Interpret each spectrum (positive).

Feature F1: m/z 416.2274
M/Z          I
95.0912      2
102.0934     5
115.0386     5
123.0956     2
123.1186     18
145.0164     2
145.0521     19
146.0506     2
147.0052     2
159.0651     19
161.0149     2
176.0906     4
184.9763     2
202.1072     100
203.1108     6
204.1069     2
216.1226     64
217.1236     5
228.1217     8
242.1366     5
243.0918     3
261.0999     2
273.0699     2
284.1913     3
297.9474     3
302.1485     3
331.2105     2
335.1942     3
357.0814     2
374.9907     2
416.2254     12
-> C20H34NO8+; most likely C20H33NO8 as [M+H]+. No structure assigned. Eluted at 171 s.
Ranked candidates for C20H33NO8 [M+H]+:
  21% COC(=O)CCC(=O)OC1CC(C)(C)N(CCOC(=O)CCC(=O)O)C(C)(C)C1 (in silico)
  79% something else
Peak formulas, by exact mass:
  416.2254 C20H34NO8+ (precursor)
  216.1226 C10H18NO4+
  202.1072 C9H16NO4+
  159.0651 C7H11O4+
  145.0521 C9H7NO+•
  115.0386 C5H7O3+

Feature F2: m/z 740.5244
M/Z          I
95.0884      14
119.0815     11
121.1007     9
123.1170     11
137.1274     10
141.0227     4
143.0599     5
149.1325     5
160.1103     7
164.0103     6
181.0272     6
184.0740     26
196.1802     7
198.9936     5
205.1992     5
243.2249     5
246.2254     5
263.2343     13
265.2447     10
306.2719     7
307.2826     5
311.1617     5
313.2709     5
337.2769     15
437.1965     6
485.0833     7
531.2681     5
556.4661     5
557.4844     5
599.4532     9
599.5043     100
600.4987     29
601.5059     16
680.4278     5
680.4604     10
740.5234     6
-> The ion is C41H75NO8P+. Class: Glycerophospholipids. Eluted at 409 s.
Peak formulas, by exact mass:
  740.5234 C41H75NO8P+ (precursor)
  600.4987 C38H66NO4+
  599.5043 C39H67O4+
  337.2769 C24H35N+•
  311.1617 C13H28O6P+
  184.0740 C5H15NO4P+
  181.0272 C5H10O5P+
  164.0103 C4H7NO4P+
  149.1325 C11H17+
  123.1170 C9H15+
  121.1007 C9H13+

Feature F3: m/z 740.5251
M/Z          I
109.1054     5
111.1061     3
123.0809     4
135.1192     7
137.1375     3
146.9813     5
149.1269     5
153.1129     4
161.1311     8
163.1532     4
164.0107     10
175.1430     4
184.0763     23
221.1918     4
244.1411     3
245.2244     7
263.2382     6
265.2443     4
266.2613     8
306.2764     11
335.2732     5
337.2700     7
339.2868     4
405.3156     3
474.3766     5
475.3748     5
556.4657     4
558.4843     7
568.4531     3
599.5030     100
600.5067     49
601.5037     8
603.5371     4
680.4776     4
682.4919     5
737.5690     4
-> The ion is C41H75NO8P+. Eluted at 442 s.
Peak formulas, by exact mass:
  603.5371 C39H71O4+
  599.5030 C39H67O4+
  263.2382 C18H31O+
  184.0763 C12H10NO+
  164.0107 C4H7NO4P+

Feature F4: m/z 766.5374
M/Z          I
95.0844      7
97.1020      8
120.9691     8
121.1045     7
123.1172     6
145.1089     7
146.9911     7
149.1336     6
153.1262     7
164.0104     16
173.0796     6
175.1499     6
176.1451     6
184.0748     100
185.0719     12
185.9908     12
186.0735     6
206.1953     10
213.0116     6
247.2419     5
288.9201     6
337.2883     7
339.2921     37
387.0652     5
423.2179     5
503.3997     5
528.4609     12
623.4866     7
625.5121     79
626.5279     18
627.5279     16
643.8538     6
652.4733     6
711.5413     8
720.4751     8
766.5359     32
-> The ion is C43H77NO8P+. Class: Glycerophospholipids. Eluted at 435 s.
Peak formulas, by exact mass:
  766.5359 C43H77NO8P+ (precursor)
  652.4733 C37H67NO6P+
  626.5279 C37H73NO4P+
  528.4609 C31H62NO5+
  339.2921 C24H37N+•
  247.2419 C18H31+
  184.0748 C5H15NO4P+
  164.0104 C4H7NO4P+
  149.1336 C11H17+
  123.1172 C9H15+
  120.9691 C2H2O4P+
  97.1020 C7H13+

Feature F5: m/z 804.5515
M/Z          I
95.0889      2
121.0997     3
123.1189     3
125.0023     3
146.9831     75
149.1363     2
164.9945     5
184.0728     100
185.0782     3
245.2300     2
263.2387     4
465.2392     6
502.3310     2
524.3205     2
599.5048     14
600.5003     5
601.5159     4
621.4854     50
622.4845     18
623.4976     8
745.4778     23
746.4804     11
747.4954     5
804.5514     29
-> The ion is C44H80NNaO8P+. Class: Glycerophospholipids. Eluted at 481 s.
Peak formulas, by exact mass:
  804.5514 C44H80NNaO8P+ (precursor)
  747.4954 C41H73NaO8P+ loss of C3H7N
  745.4778 C41H71NaO8P+ loss of C3H9N
  601.5159 C37H70NaO4+

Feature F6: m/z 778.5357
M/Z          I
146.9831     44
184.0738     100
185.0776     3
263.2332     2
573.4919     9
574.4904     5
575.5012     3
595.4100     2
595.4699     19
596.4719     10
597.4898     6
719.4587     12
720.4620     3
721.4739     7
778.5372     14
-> [M+H]+ of PC 36:6, C44H76NO8P. Eluted at 475 s.
Peak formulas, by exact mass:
  778.5372 C44H77NO8P+ (precursor)
  184.0738 C5H15NO4P+

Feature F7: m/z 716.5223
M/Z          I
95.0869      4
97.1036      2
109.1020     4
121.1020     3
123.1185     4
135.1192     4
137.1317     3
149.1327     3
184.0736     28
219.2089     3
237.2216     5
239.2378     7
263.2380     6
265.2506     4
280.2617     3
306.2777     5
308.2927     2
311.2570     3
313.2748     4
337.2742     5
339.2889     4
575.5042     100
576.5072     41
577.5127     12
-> The ion is C39H75NO8P+. Class: Glycerophospholipids. Eluted at 477 s.
Peak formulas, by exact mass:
  575.5042 C37H67O4+
  339.2889 C21H39O3+
  337.2742 C21H37O3+
  263.2380 C18H31O+
  239.2378 C16H31O+
  237.2216 C16H29O+
  184.0736 C5H15NO4P+
  109.1020 C8H13+

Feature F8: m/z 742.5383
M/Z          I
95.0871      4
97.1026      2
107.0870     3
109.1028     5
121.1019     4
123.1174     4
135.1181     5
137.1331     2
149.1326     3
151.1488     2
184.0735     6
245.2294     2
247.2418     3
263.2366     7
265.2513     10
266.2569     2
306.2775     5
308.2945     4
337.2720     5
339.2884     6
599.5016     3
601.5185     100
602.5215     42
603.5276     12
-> The ion is C41H77NO8P+. Eluted at 478 s.
Peak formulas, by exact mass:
  601.5185 C39H69O4+
  339.2884 C21H39O3+
  308.2945 C20H38NO+
  263.2366 C18H31O+
  184.0735 C5H15NO4P+

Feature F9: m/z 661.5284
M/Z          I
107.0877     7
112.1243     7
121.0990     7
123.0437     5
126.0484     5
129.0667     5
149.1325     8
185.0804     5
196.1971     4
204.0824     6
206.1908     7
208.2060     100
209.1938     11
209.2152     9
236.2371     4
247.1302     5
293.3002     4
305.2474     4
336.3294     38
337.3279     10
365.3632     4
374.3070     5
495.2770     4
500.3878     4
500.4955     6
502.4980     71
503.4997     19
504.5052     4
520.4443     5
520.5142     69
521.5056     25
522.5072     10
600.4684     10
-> C36H74N2O6P+; most likely C36H73N2O6P as [M+H]+. No structure assigned. Class: Organic phosphoric acids and derivatives. Eluted at 431 s.
Peak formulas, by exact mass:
  521.5056 C33H65N2O2+
  502.4980 C34H64NO+
  305.2474 C20H33O2+
  208.2060 C14H26N+
  206.1908 C14H24N+
  149.1325 C11H17+
  129.0667 C5H9N2O2+
  123.0437 C7H7O2+

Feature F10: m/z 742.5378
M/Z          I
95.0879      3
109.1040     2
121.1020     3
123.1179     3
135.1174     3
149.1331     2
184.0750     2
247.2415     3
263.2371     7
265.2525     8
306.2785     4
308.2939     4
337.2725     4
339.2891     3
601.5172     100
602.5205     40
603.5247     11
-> Level 3: PE 36:3 | C41H76NO8P | [M+H]+. Only the total of carbons and double bonds is known. Eluted at 481 s.
Peak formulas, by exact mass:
  601.5172 C39H69O4+
  308.2939 C20H38NO+
  265.2525 C18H33O+
  263.2371 C18H31O+

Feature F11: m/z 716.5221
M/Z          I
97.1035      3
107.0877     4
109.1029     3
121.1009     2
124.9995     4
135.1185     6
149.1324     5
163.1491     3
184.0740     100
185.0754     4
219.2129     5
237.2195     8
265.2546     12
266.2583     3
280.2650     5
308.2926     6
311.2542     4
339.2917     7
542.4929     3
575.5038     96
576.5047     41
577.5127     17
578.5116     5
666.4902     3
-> The ion is C39H75NO8P+. Class: Glycerophospholipids. Eluted at 471 s.
Peak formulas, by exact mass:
  575.5038 C37H67O4+
  339.2917 C21H39O3+
  280.2650 C18H34NO+
  265.2546 C18H33O+
  184.0740 C5H15NO4P+
  149.1324 C11H17+

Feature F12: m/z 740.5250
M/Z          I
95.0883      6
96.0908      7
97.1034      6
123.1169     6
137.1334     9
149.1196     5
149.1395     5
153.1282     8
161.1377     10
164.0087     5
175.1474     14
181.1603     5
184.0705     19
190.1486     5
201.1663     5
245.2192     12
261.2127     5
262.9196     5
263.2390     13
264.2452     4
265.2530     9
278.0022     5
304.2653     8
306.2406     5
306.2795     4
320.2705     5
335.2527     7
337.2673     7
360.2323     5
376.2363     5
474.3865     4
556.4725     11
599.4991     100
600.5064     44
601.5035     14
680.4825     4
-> The ion is C41H75NO8P+. Class: Glycerophospholipids. Eluted at 412 s.
Peak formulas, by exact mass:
  556.4725 C36H62NO3+
  306.2795 C20H36NO+
  304.2653 C20H34NO+
  265.2530 C18H33O+
  263.2390 C18H31O+
  175.1474 C13H19+
  153.1282 C10H17O+
  137.1334 C10H17+
  123.1169 C9H15+

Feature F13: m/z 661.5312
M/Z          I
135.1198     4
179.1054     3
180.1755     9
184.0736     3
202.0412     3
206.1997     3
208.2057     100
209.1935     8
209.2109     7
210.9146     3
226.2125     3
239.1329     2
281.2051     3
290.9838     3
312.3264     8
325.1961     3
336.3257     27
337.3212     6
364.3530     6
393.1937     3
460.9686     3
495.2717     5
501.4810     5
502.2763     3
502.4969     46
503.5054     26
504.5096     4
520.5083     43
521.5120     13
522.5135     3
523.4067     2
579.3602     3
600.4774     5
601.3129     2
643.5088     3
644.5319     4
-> C36H74N2O6P+; most likely C36H73N2O6P as [M+H]+. No structure assigned. Class: Organic phosphoric acids and derivatives. Eluted at 429 s.
Peak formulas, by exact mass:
  600.4774 C34H67NO5P+ loss of C2H7NO
  520.5083 C34H66NO2+
  502.4969 C34H64NO+
  337.3212 C21H41N2O+
  336.3257 C22H42NO+
  312.3264 C20H42NO+
  208.2057 C14H26N+
  180.1755 C12H22N+

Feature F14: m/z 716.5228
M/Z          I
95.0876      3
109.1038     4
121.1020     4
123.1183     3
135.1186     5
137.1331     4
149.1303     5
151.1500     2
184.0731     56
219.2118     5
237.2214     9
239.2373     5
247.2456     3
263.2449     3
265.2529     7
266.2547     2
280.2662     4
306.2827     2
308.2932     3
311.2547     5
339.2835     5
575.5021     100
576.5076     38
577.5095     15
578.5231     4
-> The ion is C39H75NO8P+. Class: Glycerophospholipids. Eluted at 473 s.
Peak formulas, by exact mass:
  575.5021 C37H67O4+
  265.2529 C18H33O+
  239.2373 C16H31O+
  237.2214 C16H29O+
  219.2118 C16H27+
  184.0731 C5H15NO4P+
  137.1331 C10H17+
  121.1020 C9H13+

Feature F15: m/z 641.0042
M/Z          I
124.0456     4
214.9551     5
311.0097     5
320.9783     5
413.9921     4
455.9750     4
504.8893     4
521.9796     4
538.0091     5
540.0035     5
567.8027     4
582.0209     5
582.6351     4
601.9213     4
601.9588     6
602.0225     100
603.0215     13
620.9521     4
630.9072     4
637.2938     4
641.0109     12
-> No annotation. Eluted at 263 s.

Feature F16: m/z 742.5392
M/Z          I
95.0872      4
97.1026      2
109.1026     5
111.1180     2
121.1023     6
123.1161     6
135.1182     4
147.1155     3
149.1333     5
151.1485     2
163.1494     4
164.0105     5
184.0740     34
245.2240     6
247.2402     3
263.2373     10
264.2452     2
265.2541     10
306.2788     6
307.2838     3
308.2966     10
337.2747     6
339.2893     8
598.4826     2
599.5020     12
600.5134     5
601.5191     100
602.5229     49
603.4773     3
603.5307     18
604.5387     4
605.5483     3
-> The ion is C41H77NO8P+. Eluted at 476 s.
Peak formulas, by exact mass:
  601.5191 C39H69O4+
  600.5134 C35H71NO4P+
  599.5020 C39H67O4+
  339.2893 C21H39O3+
  337.2747 C21H37O3+
  308.2966 C20H38NO+
  306.2788 C20H36NO+
  265.2541 C18H33O+
  263.2373 C18H31O+
  184.0740 C5H15NO4P+
  164.0105 C4H7NO4P+
  149.1333 C11H17+
  123.1161 C9H15+
  121.1023 C9H13+

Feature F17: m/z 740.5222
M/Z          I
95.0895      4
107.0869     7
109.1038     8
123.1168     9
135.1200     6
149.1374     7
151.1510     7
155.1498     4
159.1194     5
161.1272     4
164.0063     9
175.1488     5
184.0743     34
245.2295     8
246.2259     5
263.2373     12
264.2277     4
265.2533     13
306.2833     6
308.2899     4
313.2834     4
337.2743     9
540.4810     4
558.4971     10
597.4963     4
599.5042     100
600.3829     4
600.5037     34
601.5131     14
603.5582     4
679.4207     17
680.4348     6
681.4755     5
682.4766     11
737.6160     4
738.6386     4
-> The ion is C41H75NO8P+. Class: Glycerophospholipids. Eluted at 447 s.
Peak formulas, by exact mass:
  599.5042 C39H67O4+
  540.4810 C36H62NO2+
  337.2743 C21H37O3+
  265.2533 C18H33O+
  263.2373 C18H31O+
  184.0743 C5H15NO4P+
  175.1488 C13H19+
  123.1168 C9H15+

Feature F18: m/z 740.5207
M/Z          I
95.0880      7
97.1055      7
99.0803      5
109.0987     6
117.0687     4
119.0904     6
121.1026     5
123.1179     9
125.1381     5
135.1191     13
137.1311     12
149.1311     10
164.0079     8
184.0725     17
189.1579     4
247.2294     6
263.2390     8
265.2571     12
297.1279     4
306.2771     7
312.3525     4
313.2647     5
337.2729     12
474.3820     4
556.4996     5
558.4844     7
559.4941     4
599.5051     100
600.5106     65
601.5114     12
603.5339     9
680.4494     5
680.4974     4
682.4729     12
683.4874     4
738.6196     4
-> The ion is C41H75NO8P+. Class: Glycerophospholipids. Eluted at 452 s.
Peak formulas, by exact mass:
  603.5339 C39H71O4+
  600.5106 C35H71NO4P+
  599.5051 C39H67O4+
  337.2729 C21H37O3+
  297.1279 C22H17O+
  263.2390 C18H31O+
  184.0725 C5H15NO4P+
  123.1179 C9H15+
  99.0803 C6H11O+

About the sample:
Mass spectrometer: maXis
Study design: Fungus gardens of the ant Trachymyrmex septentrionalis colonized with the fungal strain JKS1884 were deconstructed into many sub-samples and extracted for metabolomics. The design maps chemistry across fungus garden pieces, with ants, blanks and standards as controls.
This injection: run type: blank; method: C18 reverse phase, ESI positive, maXis Q-TOF
Project: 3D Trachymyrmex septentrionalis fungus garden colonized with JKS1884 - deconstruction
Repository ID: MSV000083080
